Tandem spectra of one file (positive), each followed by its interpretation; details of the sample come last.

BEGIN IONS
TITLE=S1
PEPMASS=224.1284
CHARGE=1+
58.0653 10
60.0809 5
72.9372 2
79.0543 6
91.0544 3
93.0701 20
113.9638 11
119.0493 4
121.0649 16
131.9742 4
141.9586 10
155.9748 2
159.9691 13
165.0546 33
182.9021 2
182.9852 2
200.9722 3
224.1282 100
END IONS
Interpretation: Ion formula C12H18NO3+; adduct and structure open. Estimated probability 1.00. It comes off at 5.3 min.
Peaks: m/z 58.0653 C3H8N+; m/z 60.0809 C3H10N+; m/z 79.0543 C6H7+; m/z 91.0544 C7H7+; m/z 93.0701 C7H9+; m/z 119.0493 C8H7O+; m/z 121.0649 C8H9O+; m/z 165.0546 C9H9O3+ (loss of C3H9N); m/z 224.1282 C12H18NO3+ (precursor)

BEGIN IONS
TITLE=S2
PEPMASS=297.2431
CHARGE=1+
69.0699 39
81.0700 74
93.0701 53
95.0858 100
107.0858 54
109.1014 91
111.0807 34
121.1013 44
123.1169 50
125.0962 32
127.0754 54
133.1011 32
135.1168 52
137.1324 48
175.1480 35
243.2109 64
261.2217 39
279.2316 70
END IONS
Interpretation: Ion formula C18H33O3+; adduct and structure open. Estimated probability 1.00. It comes off at 5.3 min.
Peaks: m/z 69.0699 C5H9+; m/z 81.0700 C6H9+; m/z 93.0701 C7H9+; m/z 95.0858 C7H11+; m/z 107.0858 C8H11+; m/z 109.1014 C8H13+; m/z 111.0807 C7H11O+; m/z 121.1013 C9H13+; m/z 123.1169 C9H15+; m/z 125.0962 C8H13O+; m/z 127.0754 C7H11O2+; m/z 133.1011 C10H13+; m/z 135.1168 C10H15+; m/z 137.1324 C10H17+; m/z 243.2109 C18H27+ (loss of 3 H2O); m/z 261.2217 C18H29O+ (loss of 2 H2O); m/z 279.2316 C18H31O2+ (loss of H2O)

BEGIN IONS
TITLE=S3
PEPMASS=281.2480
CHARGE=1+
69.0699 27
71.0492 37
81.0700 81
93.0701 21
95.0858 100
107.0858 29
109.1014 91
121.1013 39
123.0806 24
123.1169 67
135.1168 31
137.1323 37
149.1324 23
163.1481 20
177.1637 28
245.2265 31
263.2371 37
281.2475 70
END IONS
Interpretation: Ion formula C18H33O2+; adduct and structure open. Estimated probability 1.00. It comes off at 5.3 min.
Peaks: m/z 69.0699 C5H9+; m/z 71.0492 C4H7O+; m/z 81.0700 C6H9+; m/z 93.0701 C7H9+; m/z 95.0858 C7H11+; m/z 107.0858 C8H11+; m/z 109.1014 C8H13+; m/z 121.1013 C9H13+; m/z 123.0806 C8H11O+; m/z 123.1169 C9H15+; m/z 135.1168 C10H15+; m/z 137.1323 C10H17+; m/z 149.1324 C11H17+; m/z 163.1481 C12H19+; m/z 177.1637 C13H21+; m/z 245.2265 C18H29+ (loss of 2 H2O); m/z 263.2371 C18H31O+ (loss of H2O); m/z 281.2475 C18H33O2+ (precursor)

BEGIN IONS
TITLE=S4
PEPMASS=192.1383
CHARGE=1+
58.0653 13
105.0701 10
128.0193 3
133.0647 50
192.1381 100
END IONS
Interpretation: Ion formula C12H18NO+; adduct and structure open. Estimated probability 0.91. It comes off at 5.4 min.
Peaks: m/z 58.0653 C3H8N+; m/z 105.0701 C8H9+ (loss of C4H9NO); m/z 133.0647 C9H9O+ (loss of C3H9N); m/z 192.1381 C12H18NO+ (precursor)
Chance of each structure for C12H18NO [M]+: (4-acetylphenyl)methyl-trimethylazanium, CC(=O)c1ccc(C[N+](C)(C)C)cc1 (30%); not listed (70%)

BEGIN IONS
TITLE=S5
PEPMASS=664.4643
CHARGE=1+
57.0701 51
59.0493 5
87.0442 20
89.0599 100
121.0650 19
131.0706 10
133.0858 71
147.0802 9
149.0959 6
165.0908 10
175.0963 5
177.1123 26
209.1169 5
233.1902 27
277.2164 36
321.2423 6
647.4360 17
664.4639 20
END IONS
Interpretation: Level 3: related to the [M+NH4]+ ion of Nonoxynol-9, CCCCCCCCCc1ccc(OCCOCCOCCOCCOCCOCCOCCOCCOCCO)cc1, with +CH2O (+30.0106 Da). 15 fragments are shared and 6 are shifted. That gives C34H62O11 ([M+NH4]+). The link is tentative. It comes off at 5.4 min.
Peaks: m/z 57.0701 C4H9+; m/z 87.0442 C4H7O2+; m/z 89.0599 C4H9O2+; m/z 121.0650 C8H9O+; m/z 131.0706 C6H11O3+; m/z 133.0858 C6H13O3+; m/z 147.0802 C10H11O+; m/z 149.0959 C10H13O+; m/z 165.0908 C10H13O2+; m/z 175.0963 C8H15O4+; m/z 177.1123 C8H17O4+; m/z 209.1169 C12H17O3+; m/z 277.2164 C18H29O2+; m/z 321.2423 C20H33O3+; m/z 647.4360 C34H63O11+ (loss of NH3); m/z 664.4639 C34H66NO11+ (precursor)

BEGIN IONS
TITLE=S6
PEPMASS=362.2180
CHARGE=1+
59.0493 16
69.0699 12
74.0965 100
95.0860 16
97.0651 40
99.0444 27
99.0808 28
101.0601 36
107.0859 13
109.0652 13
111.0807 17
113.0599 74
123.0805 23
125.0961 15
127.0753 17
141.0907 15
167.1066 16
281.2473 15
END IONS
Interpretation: Ion formula C17H32NO7+; adduct and structure open. Estimated probability 0.98. It comes off at 5.4 min.
Peaks: m/z 59.0493 C3H7O+; m/z 69.0699 C5H9+; m/z 95.0860 C7H11+; m/z 97.0651 C6H9O+; m/z 99.0444 C5H7O2+; m/z 99.0808 C6H11O+; m/z 101.0601 C5H9O2+; m/z 107.0859 C8H11+; m/z 109.0652 C7H9O+; m/z 111.0807 C7H11O+; m/z 113.0599 C6H9O2+; m/z 123.0805 C8H11O+; m/z 125.0961 C8H13O+; m/z 127.0753 C7H11O2+; m/z 141.0907 C8H13O2+; m/z 167.1066 C10H15O2+

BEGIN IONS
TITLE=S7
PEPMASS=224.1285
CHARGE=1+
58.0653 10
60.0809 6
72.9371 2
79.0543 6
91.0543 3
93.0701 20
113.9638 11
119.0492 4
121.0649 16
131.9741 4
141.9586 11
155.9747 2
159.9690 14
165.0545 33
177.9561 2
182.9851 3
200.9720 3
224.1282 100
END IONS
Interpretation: Ion formula C12H18NO3+; adduct and structure open. Estimated probability 1.00. It comes off at 5.4 min.
Peaks: m/z 58.0653 C3H8N+; m/z 60.0809 C3H10N+; m/z 79.0543 C6H7+; m/z 91.0543 C7H7+; m/z 93.0701 C7H9+; m/z 119.0492 C8H7O+; m/z 121.0649 C8H9O+; m/z 165.0545 C9H9O3+ (loss of C3H9N); m/z 224.1282 C12H18NO3+ (precursor)

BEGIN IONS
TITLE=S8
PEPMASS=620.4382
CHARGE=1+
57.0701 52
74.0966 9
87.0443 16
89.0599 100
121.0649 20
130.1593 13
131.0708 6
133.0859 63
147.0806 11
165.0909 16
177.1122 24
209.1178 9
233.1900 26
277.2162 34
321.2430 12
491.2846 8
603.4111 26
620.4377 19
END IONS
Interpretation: Ion formula C32H62NO10+; adduct and structure open. Estimated probability 1.00. It comes off at 5.4 min.
Peaks: m/z 57.0701 C4H9+; m/z 87.0443 C4H7O2+; m/z 89.0599 C4H9O2+; m/z 121.0649 C8H9O+; m/z 131.0708 C6H11O3+; m/z 133.0859 C6H13O3+; m/z 147.0806 C10H11O+; m/z 165.0909 C10H13O2+; m/z 177.1122 C8H17O4+; m/z 209.1178 C12H17O3+; m/z 233.1900 C16H25O+; m/z 277.2162 C18H29O2+; m/z 321.2430 C20H33O3+; m/z 491.2846 C24H43O10+; m/z 603.4111 C32H59O10+ (loss of NH3); m/z 620.4377 C32H62NO10+ (precursor)

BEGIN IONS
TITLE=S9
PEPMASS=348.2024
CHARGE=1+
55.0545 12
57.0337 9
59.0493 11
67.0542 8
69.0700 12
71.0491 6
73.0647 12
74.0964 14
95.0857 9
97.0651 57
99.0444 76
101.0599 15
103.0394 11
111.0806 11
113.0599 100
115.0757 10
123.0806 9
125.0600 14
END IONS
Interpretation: C16H30NO7+; most likely C16H26O7 as [M+NH4]+. No structure assigned. Estimated probability 0.92. It comes off at 5.4 min.
Peaks: m/z 55.0545 C4H7+; m/z 57.0337 C3H5O+; m/z 59.0493 C3H7O+; m/z 67.0542 C5H7+; m/z 69.0700 C5H9+; m/z 71.0491 C4H7O+; m/z 73.0647 C4H9O+; m/z 95.0857 C7H11+; m/z 97.0651 C6H9O+; m/z 99.0444 C5H7O2+; m/z 101.0599 C5H9O2+; m/z 103.0394 C4H7O3+; m/z 111.0806 C7H11O+; m/z 113.0599 C6H9O2+; m/z 115.0757 C6H11O2+; m/z 123.0806 C8H11O+; m/z 125.0600 C7H9O2+

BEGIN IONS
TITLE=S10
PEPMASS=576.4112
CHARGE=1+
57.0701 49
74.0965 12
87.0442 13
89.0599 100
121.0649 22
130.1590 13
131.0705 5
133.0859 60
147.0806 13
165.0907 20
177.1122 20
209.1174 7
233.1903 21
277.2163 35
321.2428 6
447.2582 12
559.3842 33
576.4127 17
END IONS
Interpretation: Ion formula C30H58NO9+; adduct and structure open. Estimated probability 1.00. It comes off at 5.4 min.
Peaks: m/z 57.0701 C4H9+; m/z 87.0442 C4H7O2+; m/z 89.0599 C4H9O2+; m/z 121.0649 C8H9O+; m/z 131.0705 C6H11O3+; m/z 133.0859 C6H13O3+; m/z 147.0806 C10H11O+; m/z 165.0907 C10H13O2+; m/z 177.1122 C8H17O4+; m/z 209.1174 C12H17O3+; m/z 233.1903 C16H25O+; m/z 277.2163 C18H29O2+; m/z 447.2582 C22H39O9+; m/z 559.3842 C30H55O9+ (loss of NH3); m/z 576.4127 C30H58NO9+ (precursor)

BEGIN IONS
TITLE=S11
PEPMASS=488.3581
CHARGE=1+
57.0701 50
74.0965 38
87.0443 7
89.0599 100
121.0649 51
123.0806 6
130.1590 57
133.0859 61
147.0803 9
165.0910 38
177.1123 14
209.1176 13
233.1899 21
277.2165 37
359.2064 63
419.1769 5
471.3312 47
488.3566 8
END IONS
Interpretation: Ion formula C26H50NO7+; adduct and structure open. Likely class: Benzene and substituted derivatives. Estimated probability 1.00. It comes off at 5.4 min.
Peaks: m/z 57.0701 C4H9+; m/z 87.0443 C4H7O2+; m/z 121.0649 C8H9O+; m/z 123.0806 C8H11O+; m/z 147.0803 C10H11O+; m/z 165.0910 C10H13O2+; m/z 209.1176 C12H17O3+; m/z 233.1899 C16H25O+; m/z 359.2064 C18H31O7+; m/z 471.3312 C26H47O7+ (loss of NH3); m/z 488.3566 C26H50NO7+ (precursor)

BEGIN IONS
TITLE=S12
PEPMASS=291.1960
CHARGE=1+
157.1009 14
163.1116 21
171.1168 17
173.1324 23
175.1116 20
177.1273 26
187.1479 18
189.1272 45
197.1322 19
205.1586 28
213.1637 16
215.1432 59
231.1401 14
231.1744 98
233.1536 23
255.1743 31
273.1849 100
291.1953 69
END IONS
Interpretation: Ion formula C18H27O3+; adduct and structure open. Estimated probability 1.00. It comes off at 5.4 min.
Peaks: m/z 157.1009 C12H13+; m/z 163.1116 C11H15O+; m/z 171.1168 C13H15+; m/z 173.1324 C13H17+; m/z 175.1116 C12H15O+; m/z 177.1273 C12H17O+; m/z 187.1479 C14H19+; m/z 189.1272 C13H17O+; m/z 197.1322 C15H17+ (loss of C3H10O3); m/z 205.1586 C14H21O+ (loss of C4H6O2); m/z 213.1637 C16H21+ (loss of C2H6O3); m/z 215.1432 C15H19O+ (loss of C3H8O2); m/z 231.1744 C16H23O+ (loss of C2H4O2); m/z 233.1536 C15H21O2+ (loss of C3H6O); m/z 255.1743 C18H23O+ (loss of 2 H2O); m/z 273.1849 C18H25O2+ (loss of H2O); m/z 291.1953 C18H27O3+ (precursor)

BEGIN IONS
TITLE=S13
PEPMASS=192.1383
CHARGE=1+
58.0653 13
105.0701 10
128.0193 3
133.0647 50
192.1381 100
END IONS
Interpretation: Ion formula C12H18NO+; adduct and structure open. Estimated probability 0.91. It comes off at 5.5 min.
Peaks: m/z 58.0653 C3H8N+; m/z 105.0701 C8H9+ (loss of C4H9NO); m/z 133.0647 C9H9O+ (loss of C3H9N); m/z 192.1381 C12H18NO+ (precursor)
Chance of each structure for C12H18NO [M]+: (4-acetylphenyl)methyl-trimethylazanium, CC(=O)c1ccc(C[N+](C)(C)C)cc1 (30%); not listed (70%)

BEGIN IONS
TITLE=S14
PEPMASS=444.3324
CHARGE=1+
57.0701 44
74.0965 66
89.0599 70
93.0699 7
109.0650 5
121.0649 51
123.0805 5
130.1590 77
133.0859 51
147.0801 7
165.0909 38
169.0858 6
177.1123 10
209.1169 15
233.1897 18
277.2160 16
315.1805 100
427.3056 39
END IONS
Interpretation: Ion formula C24H46NO6+; adduct and structure open. Estimated probability 0.98. It comes off at 5.5 min.
Peaks: m/z 57.0701 C4H9+; m/z 93.0699 C7H9+; m/z 109.0650 C7H9O+; m/z 121.0649 C8H9O+; m/z 123.0805 C8H11O+; m/z 147.0801 C10H11O+; m/z 165.0909 C10H13O2+; m/z 169.0858 C9H13O3+; m/z 209.1169 C12H17O3+; m/z 233.1897 C16H25O+; m/z 315.1805 C16H27O6+; m/z 427.3056 C24H43O6+ (loss of NH3)

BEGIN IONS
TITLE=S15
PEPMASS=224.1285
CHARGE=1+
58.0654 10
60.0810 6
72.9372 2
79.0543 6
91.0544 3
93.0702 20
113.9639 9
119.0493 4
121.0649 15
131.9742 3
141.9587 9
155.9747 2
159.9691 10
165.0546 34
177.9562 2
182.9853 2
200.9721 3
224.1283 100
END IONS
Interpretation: Ion formula C12H18NO3+; adduct and structure open. Estimated probability 1.00. It comes off at 5.5 min.
Peaks: m/z 58.0654 C3H8N+; m/z 60.0810 C3H10N+; m/z 79.0543 C6H7+; m/z 91.0544 C7H7+; m/z 93.0702 C7H9+; m/z 119.0493 C8H7O+; m/z 121.0649 C8H9O+; m/z 165.0546 C9H9O3+ (loss of C3H9N); m/z 224.1283 C12H18NO3+ (precursor)

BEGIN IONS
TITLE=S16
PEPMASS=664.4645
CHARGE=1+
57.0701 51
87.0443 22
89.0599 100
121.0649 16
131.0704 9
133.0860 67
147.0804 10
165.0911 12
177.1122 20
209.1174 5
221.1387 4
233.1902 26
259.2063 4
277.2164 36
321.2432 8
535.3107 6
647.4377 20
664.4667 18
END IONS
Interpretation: Level 3: related to the [M+NH4]+ ion of Nonoxynol-9, CCCCCCCCCc1ccc(OCCOCCOCCOCCOCCOCCOCCOCCOCCO)cc1, with +CH2O (+30.0106 Da). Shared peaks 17, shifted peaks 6. Formula C34H62O11, [M+NH4]+. The link is tentative. It comes off at 5.5 min.
Peaks: m/z 57.0701 C4H9+; m/z 87.0443 C4H7O2+; m/z 89.0599 C4H9O2+; m/z 121.0649 C8H9O+; m/z 131.0704 C6H11O3+; m/z 133.0860 C6H13O3+; m/z 147.0804 C10H11O+; m/z 165.0911 C10H13O2+; m/z 177.1122 C8H17O4+; m/z 209.1174 C12H17O3+; m/z 221.1387 C10H21O5+; m/z 277.2164 C18H29O2+; m/z 321.2432 C20H33O3+; m/z 647.4377 C34H63O11+ (loss of NH3); m/z 664.4667 C34H66NO11+ (precursor)

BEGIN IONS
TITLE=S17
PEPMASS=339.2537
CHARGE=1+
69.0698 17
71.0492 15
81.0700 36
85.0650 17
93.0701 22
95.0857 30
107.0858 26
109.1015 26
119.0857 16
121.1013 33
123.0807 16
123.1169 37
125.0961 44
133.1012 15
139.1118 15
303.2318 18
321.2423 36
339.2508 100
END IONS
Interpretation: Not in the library, but it fragments like 6-Oxocativic acid (CC1=CC(=O)C2C(C)(C)CCCC2(C)C1CCC(C)CC(=O)O) offset by +18.0106 = +H2O. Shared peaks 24, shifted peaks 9. That gives C20H35O4+. The formula is firmer than the structure. It comes off at 5.5 min.
Peaks: m/z 81.0700 C6H9+; m/z 93.0701 C7H9+; m/z 95.0857 C7H11+; m/z 107.0858 C8H11+; m/z 109.1015 C8H13+; m/z 119.0857 C9H11+; m/z 121.1013 C9H13+; m/z 123.0807 C8H11O+; m/z 123.1169 C9H15+; m/z 125.0961 C8H13O+; m/z 133.1012 C10H13+; m/z 139.1118 C9H15O+; m/z 303.2318 C20H31O2+ (loss of 2 H2O); m/z 321.2423 C20H33O3+ (loss of H2O); m/z 339.2508 C20H35O4+ (precursor)

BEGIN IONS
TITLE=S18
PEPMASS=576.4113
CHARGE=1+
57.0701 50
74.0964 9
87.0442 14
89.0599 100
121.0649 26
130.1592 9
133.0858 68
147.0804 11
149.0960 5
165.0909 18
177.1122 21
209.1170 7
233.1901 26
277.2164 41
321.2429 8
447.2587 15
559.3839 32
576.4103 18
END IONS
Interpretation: Ion formula C30H58NO9+; adduct and structure open. Estimated probability 1.00. It comes off at 5.5 min.
Peaks: m/z 57.0701 C4H9+; m/z 87.0442 C4H7O2+; m/z 89.0599 C4H9O2+; m/z 121.0649 C8H9O+; m/z 133.0858 C6H13O3+; m/z 147.0804 C10H11O+; m/z 149.0960 C10H13O+; m/z 165.0909 C10H13O2+; m/z 177.1122 C8H17O4+; m/z 209.1170 C12H17O3+; m/z 233.1901 C16H25O+; m/z 277.2164 C18H29O2+; m/z 447.2587 C22H39O9+; m/z 559.3839 C30H55O9+ (loss of NH3); m/z 576.4103 C30H58NO9+ (precursor)

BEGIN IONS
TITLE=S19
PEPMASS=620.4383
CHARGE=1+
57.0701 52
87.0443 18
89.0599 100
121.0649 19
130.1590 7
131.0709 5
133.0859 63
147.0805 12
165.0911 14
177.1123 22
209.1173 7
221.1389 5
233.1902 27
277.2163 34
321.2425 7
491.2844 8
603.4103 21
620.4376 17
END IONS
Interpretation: Ion formula C32H62NO10+; adduct and structure open. Estimated probability 1.00. It comes off at 5.5 min.
Peaks: m/z 57.0701 C4H9+; m/z 87.0443 C4H7O2+; m/z 89.0599 C4H9O2+; m/z 121.0649 C8H9O+; m/z 131.0709 C6H11O3+; m/z 133.0859 C6H13O3+; m/z 147.0805 C10H11O+; m/z 165.0911 C10H13O2+; m/z 177.1123 C8H17O4+; m/z 209.1173 C12H17O3+; m/z 221.1389 C10H21O5+; m/z 233.1902 C16H25O+; m/z 277.2163 C18H29O2+; m/z 321.2425 C20H33O3+; m/z 491.2844 C24H43O10+; m/z 603.4103 C32H59O10+ (loss of NH3); m/z 620.4376 C32H62NO10+ (precursor)

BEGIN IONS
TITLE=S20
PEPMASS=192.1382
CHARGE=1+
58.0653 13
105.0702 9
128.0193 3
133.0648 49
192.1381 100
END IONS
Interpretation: Ion formula C12H18NO+; adduct and structure open. Estimated probability 0.91. It comes off at 5.6 min.
Peaks: m/z 58.0653 C3H8N+; m/z 105.0702 C8H9+ (loss of C4H9NO); m/z 133.0648 C9H9O+ (loss of C3H9N); m/z 192.1381 C12H18NO+ (precursor)
Chance of each structure for C12H18NO [M]+: (4-acetylphenyl)methyl-trimethylazanium, CC(=O)c1ccc(C[N+](C)(C)C)cc1 (30%); not listed (70%)

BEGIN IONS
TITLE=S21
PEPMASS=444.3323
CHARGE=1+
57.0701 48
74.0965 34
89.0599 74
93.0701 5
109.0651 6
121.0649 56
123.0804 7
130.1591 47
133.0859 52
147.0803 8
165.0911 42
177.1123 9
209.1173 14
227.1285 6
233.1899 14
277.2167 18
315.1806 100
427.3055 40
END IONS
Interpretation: Ion formula C24H46NO6+; adduct and structure open. Likely class: Benzene and substituted derivatives. Estimated probability 1.00. It comes off at 5.6 min.
Peaks: m/z 57.0701 C4H9+; m/z 93.0701 C7H9+; m/z 109.0651 C7H9O+; m/z 121.0649 C8H9O+; m/z 123.0804 C8H11O+; m/z 147.0803 C10H11O+; m/z 165.0911 C10H13O2+; m/z 209.1173 C12H17O3+; m/z 227.1285 C12H19O4+; m/z 233.1899 C16H25O+; m/z 315.1806 C16H27O6+; m/z 427.3055 C24H43O6+ (loss of NH3)

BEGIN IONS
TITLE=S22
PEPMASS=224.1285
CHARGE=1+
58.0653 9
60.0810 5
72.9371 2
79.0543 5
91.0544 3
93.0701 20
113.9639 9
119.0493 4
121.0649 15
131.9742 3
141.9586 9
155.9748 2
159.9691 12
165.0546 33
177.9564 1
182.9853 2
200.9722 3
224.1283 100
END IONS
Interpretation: Ion formula C12H18NO3+; adduct and structure open. Estimated probability 1.00. It comes off at 5.6 min.
Peaks: m/z 58.0653 C3H8N+; m/z 60.0810 C3H10N+; m/z 79.0543 C6H7+; m/z 91.0544 C7H7+; m/z 93.0701 C7H9+; m/z 119.0493 C8H7O+; m/z 121.0649 C8H9O+; m/z 165.0546 C9H9O3+ (loss of C3H9N); m/z 224.1283 C12H18NO3+ (precursor)

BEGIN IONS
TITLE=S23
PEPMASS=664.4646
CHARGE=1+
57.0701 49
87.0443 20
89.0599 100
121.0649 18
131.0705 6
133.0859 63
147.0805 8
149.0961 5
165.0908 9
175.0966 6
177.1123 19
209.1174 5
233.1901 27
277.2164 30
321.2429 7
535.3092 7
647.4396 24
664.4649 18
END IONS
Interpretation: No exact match. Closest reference: Nonoxynol-9, CCCCCCCCCc1ccc(OCCOCCOCCOCCOCCOCCOCCOCCOCCO)cc1 ([M+NH4]+ 634.4525), shifted by +30.0106 (+CH2O). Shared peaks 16, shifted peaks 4. Formula C34H62O11, [M+NH4]+. Treat the relationship as a lead only. It comes off at 5.6 min.
Peaks: m/z 57.0701 C4H9+; m/z 87.0443 C4H7O2+; m/z 89.0599 C4H9O2+; m/z 121.0649 C8H9O+; m/z 131.0705 C6H11O3+; m/z 133.0859 C6H13O3+; m/z 147.0805 C10H11O+; m/z 149.0961 C10H13O+; m/z 165.0908 C10H13O2+; m/z 175.0966 C8H15O4+; m/z 177.1123 C8H17O4+; m/z 209.1174 C12H17O3+; m/z 277.2164 C18H29O2+; m/z 321.2429 C20H33O3+; m/z 647.4396 C34H63O11+ (loss of NH3); m/z 664.4649 C34H66NO11+ (precursor)

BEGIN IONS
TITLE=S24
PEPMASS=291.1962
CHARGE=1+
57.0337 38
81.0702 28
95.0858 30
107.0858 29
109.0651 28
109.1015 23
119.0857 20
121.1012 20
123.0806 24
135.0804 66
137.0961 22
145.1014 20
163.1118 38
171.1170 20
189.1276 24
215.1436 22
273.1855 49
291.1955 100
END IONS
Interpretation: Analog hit: Dihydroartemisinin | CC1CCC2C(C)C(O)OC3OC4(C)CCC1C32OO4 | [M+H-2H2O]+ | delta +42.0470 | +C3H6. (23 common, 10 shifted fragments) That gives C18H27O3+. The link is tentative. It comes off at 5.6 min.
Peaks: m/z 81.0702 C6H9+; m/z 95.0858 C7H11+; m/z 107.0858 C8H11+; m/z 109.0651 C7H9O+; m/z 109.1015 C8H13+; m/z 119.0857 C9H11+; m/z 121.1012 C9H13+; m/z 123.0806 C8H11O+; m/z 135.0804 C9H11O+; m/z 137.0961 C9H13O+; m/z 145.1014 C11H13+; m/z 163.1118 C11H15O+; m/z 171.1170 C13H15+; m/z 189.1276 C13H17O+; m/z 215.1436 C15H19O+ (loss of C3H8O2); m/z 273.1855 C18H25O2+ (loss of H2O); m/z 291.1955 C18H27O3+ (precursor)

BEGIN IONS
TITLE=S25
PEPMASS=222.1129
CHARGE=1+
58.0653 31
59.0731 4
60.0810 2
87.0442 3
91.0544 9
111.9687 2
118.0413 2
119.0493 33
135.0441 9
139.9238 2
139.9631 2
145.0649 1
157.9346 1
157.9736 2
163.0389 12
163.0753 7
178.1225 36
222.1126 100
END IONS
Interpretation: Ion formula C12H16NO3+; adduct and structure open. Estimated probability 1.00. It comes off at 5.6 min.
Peaks: m/z 58.0653 C3H8N+; m/z 60.0810 C3H10N+; m/z 87.0442 C4H7O2+; m/z 91.0544 C7H7+; m/z 119.0493 C8H7O+; m/z 135.0441 C8H7O2+ (loss of C4H9NO); m/z 163.0389 C9H7O3+ (loss of C3H9N); m/z 163.0753 C10H11O2+ (loss of C2H5NO); m/z 178.1225 C11H16NO+ (loss of CO2); m/z 222.1126 C12H16NO3+ (precursor)
Chance of each structure for C12H16NO3 [M]+: C[N+](C)(C)CC(=O)c1ccc(C(=O)O)cc1 (in silico) (9%); C[N+](C)(C)C(C(=O)O)C(=O)c1ccccc1 (in silico) (7%); not listed (84%)

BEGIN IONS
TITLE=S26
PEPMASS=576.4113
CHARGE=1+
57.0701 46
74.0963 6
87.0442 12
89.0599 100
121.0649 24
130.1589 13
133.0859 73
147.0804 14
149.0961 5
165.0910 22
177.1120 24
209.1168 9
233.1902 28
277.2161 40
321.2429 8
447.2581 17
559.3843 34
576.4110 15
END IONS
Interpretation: Ion formula C30H58NO9+; adduct and structure open. Estimated probability 1.00. It comes off at 5.6 min.
Peaks: m/z 57.0701 C4H9+; m/z 87.0442 C4H7O2+; m/z 89.0599 C4H9O2+; m/z 121.0649 C8H9O+; m/z 133.0859 C6H13O3+; m/z 147.0804 C10H11O+; m/z 149.0961 C10H13O+; m/z 165.0910 C10H13O2+; m/z 177.1120 C8H17O4+; m/z 209.1168 C12H17O3+; m/z 233.1902 C16H25O+; m/z 277.2161 C18H29O2+; m/z 447.2581 C22H39O9+; m/z 559.3843 C30H55O9+ (loss of NH3); m/z 576.4110 C30H58NO9+ (precursor)

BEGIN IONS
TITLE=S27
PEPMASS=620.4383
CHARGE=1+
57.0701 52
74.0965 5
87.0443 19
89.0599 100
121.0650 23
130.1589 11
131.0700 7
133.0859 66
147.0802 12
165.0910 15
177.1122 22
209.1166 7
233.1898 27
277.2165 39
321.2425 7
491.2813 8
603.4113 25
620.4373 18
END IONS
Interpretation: Ion formula C32H62NO10+; adduct and structure open. Estimated probability 1.00. It comes off at 5.6 min.
Peaks: m/z 57.0701 C4H9+; m/z 87.0443 C4H7O2+; m/z 89.0599 C4H9O2+; m/z 121.0650 C8H9O+; m/z 131.0700 C6H11O3+; m/z 133.0859 C6H13O3+; m/z 147.0802 C10H11O+; m/z 165.0910 C10H13O2+; m/z 177.1122 C8H17O4+; m/z 209.1166 C12H17O3+; m/z 233.1898 C16H25O+; m/z 277.2165 C18H29O2+; m/z 321.2425 C20H33O3+; m/z 603.4113 C32H59O10+ (loss of NH3); m/z 620.4373 C32H62NO10+ (precursor)

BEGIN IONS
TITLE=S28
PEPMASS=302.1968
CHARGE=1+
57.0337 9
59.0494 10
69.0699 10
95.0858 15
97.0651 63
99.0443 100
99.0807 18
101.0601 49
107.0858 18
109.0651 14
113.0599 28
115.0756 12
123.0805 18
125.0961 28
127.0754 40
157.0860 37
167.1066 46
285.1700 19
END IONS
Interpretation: Ion formula C15H28NO5+; adduct and structure open. Estimated probability 0.98. It comes off at 5.6 min.
Peaks: m/z 57.0337 C3H5O+; m/z 59.0494 C3H7O+; m/z 69.0699 C5H9+; m/z 95.0858 C7H11+; m/z 97.0651 C6H9O+; m/z 99.0443 C5H7O2+; m/z 99.0807 C6H11O+; m/z 101.0601 C5H9O2+; m/z 107.0858 C8H11+; m/z 109.0651 C7H9O+; m/z 113.0599 C6H9O2+; m/z 115.0756 C6H11O2+; m/z 123.0805 C8H11O+; m/z 125.0961 C8H13O+; m/z 127.0754 C7H11O2+; m/z 157.0860 C8H13O3+; m/z 167.1066 C10H15O2+; m/z 285.1700 C15H25O5+ (loss of NH3)

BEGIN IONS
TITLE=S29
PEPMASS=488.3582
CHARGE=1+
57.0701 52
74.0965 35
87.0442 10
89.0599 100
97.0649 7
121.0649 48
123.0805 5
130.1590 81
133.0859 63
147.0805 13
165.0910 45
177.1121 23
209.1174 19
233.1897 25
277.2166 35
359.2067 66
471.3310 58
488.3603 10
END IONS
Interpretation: Ion formula C26H50NO7+; adduct and structure open. Likely class: Benzene and substituted derivatives. Estimated probability 1.00. It comes off at 5.6 min.
Peaks: m/z 57.0701 C4H9+; m/z 87.0442 C4H7O2+; m/z 97.0649 C6H9O+; m/z 121.0649 C8H9O+; m/z 123.0805 C8H11O+; m/z 147.0805 C10H11O+; m/z 165.0910 C10H13O2+; m/z 209.1174 C12H17O3+; m/z 233.1897 C16H25O+; m/z 359.2067 C18H31O7+; m/z 471.3310 C26H47O7+ (loss of NH3); m/z 488.3603 C26H50NO7+ (precursor)

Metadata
Study organism: Cyanobacteria
Acquired on: Q Exactive
Study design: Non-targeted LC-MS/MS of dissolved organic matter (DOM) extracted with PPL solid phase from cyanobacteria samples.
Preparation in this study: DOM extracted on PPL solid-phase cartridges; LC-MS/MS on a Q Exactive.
Material: dissolved organic matter PPL extract
Extract: PPL solid phase extraction
Title: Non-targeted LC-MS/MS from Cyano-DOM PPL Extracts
